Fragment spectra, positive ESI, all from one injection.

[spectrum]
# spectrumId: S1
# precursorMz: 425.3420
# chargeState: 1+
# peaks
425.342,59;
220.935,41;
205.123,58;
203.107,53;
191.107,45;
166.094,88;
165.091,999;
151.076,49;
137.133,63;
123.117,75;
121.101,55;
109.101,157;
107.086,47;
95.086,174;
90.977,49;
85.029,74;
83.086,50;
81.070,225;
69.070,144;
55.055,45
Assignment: The ion is C29H45O2+. Likely class: Prenol lipids. Estimated probability 1.00. It comes off at 5.4 min.
Assigned peaks: 55.055 C4H7+; 69.070 C5H9+; 81.070 C6H9+; 83.086 C6H11+; 85.029 C4H5O2+; 95.086 C7H11+; 107.086 C8H11+; 109.101 C8H13+; 121.101 C9H13+; 123.117 C9H15+; 137.133 C10H17+; 151.076 C9H11O2+; 165.091 C10H13O2+; 191.107 C12H15O2+; 203.107 C13H15O2+; 205.123 C13H17O2+; 425.342 C29H45O2+ precursor

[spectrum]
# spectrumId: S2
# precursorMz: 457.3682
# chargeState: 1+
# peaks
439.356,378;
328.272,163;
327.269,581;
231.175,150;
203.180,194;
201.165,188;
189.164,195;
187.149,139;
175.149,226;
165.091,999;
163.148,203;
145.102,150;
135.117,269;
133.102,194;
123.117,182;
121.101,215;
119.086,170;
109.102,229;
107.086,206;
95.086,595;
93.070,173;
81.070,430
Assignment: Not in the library, but it fragments like 22-Hydoxy-2-hopen-1-one (CC(C)(O)C1CCC2(C)C1CCC1(C)C2CCC2C3(C)C(=O)C=CC(C)(C)C3CCC21C) offset by +15.9949 = +O. So [M+H]+ of C30H48O3. The formula is firmer than the structure. It comes off at 5.6 min.
Assigned peaks: 81.070 C6H9+; 93.070 C7H9+; 95.086 C7H11+; 107.086 C8H11+; 109.102 C8H13+; 119.086 C9H11+; 121.101 C9H13+; 123.117 C9H15+; 133.102 C10H13+; 135.117 C10H15+; 145.102 C11H13+; 163.148 C12H19+; 165.091 C10H13O2+; 175.149 C13H19+; 187.149 C14H19+; 189.164 C14H21+; 201.165 C15H21+; 203.180 C15H23+; 231.175 C16H23O+

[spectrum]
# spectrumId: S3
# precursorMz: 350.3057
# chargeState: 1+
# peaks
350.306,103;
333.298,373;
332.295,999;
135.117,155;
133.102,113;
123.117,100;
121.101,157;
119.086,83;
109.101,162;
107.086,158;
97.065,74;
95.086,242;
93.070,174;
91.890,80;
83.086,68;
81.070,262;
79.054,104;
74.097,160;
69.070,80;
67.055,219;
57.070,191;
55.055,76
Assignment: The ion is C22H40NO2+. Estimated probability 1.00. It comes off at 5.6 min.
Assigned peaks: 55.055 C4H7+; 57.070 C4H9+; 67.055 C5H7+; 69.070 C5H9+; 74.097 C4H12N+; 79.054 C6H7+; 81.070 C6H9+; 83.086 C6H11+; 93.070 C7H9+; 95.086 C7H11+; 97.065 C6H9O+; 107.086 C8H11+; 109.101 C8H13+; 119.086 C9H11+; 121.101 C9H13+; 123.117 C9H15+; 133.102 C10H13+; 135.117 C10H15+; 332.295 C22H38NO+ (H2O lost); 350.306 C22H40NO2+ precursor

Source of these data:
Species: Homo sapiens
MS platform: Q Exactive
Study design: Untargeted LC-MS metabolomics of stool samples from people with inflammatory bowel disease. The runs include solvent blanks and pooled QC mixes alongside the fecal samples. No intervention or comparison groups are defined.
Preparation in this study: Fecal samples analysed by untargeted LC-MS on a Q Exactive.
Clinical group: inflammatory bowel disease
Material: feces
Project: IBD Stool Samples Metabolomics
